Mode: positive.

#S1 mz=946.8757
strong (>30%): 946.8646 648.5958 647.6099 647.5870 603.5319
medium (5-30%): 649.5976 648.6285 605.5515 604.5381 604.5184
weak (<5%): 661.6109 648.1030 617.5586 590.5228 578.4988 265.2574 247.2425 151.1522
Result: The ion is C60H116NO6+. Estimated probability 1.00. tR 627 s. CE 20.
Annotated peaks: 603.5319: C39H71O4+; 605.5515: C39H73O4+; 647.5870: C41H77NO4+•; 648.5958: C41H78NO4+; 648.6285: C42H82NO3+

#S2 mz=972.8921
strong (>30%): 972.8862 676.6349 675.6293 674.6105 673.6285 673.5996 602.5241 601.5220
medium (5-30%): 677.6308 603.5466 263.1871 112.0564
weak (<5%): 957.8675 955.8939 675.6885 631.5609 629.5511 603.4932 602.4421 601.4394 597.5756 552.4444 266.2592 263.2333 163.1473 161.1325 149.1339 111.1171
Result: No confident match or formula. tR 633 s. CE 20.

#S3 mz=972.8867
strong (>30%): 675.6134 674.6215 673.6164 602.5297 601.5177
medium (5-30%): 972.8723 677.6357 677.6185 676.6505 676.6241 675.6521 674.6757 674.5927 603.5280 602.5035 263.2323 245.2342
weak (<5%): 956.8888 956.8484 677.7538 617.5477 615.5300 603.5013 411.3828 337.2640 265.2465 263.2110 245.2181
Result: The ion is C62H118NO6+. Estimated probability 0.98. tR 634 s. CE 20.
Annotated peaks: 601.5177: C39H69O4+; 602.5297: C39H70O4+•; 673.6164: C44H81O4+; 674.6215: C44H82O4+•; 675.6134: C43H81NO4+•; 676.6241: C43H82NO4+; 677.7538: C47H97O+

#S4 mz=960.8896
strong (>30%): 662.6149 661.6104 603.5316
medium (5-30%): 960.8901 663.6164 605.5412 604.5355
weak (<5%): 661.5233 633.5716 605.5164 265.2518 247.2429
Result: [M+NH4]+ of TG 58:2, C61H114O6 (rule-based lipid annotation). Only the total of carbons and double bonds is known. tR 641 s. CE 20.
Annotated peaks: 265.2518: C18H33O+; 603.5316: C39H71O4+; 661.6104: C43H81O4+; 960.8901: precursor

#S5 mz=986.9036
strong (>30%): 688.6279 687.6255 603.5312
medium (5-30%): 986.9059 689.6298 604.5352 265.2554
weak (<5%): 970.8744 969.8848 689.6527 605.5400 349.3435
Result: The ion is C63H120NO6+. Likely class: Glycerolipids. Estimated probability 1.00. tR 641 s. CE 20.
Annotated peaks: 603.5312: C39H71O4+; 687.6255: C45H83O4+; 986.9059: precursor

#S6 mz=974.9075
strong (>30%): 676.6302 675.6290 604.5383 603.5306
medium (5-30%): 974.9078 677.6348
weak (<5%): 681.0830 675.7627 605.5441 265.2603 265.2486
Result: Lipid: TG 59:2 (C62H116O6, [M+NH4]+). Sum composition; the individual chains are not resolved. tR 657 s. CE 20.
Annotated peaks: 675.6290: C44H83O4+; 974.9078: precursor

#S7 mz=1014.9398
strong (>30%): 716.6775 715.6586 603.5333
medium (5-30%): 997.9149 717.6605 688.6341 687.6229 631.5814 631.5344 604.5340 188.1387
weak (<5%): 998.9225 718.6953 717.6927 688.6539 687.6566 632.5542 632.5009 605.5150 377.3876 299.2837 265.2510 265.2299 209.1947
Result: The ion is C65H124NO6+. Estimated probability 0.97. tR 671 s. CE 20.
Annotated peaks: 265.2510: C18H33O+; 603.5333: C39H71O4+; 715.6586: C47H87O4+; 716.6775: C43H90NO6+; 997.9149: C65H121O6+ loss of NH3

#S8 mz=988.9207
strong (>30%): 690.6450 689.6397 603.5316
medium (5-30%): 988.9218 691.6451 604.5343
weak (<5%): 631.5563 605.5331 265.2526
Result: [M+NH4]+ of TG 60:2, C63H118O6 (rule-based lipid annotation). tR 674 s. CE 20.
Annotated peaks: 265.2526: C18H33O+; 603.5316: C39H71O4+; 988.9218: precursor

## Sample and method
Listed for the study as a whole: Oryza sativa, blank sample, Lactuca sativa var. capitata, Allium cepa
Mass spectrometer: Waters Xevo G2 Q-Tof
This injection: organism: Brassica napus; cultivar: Kizakino natane; tissue: seed
Project: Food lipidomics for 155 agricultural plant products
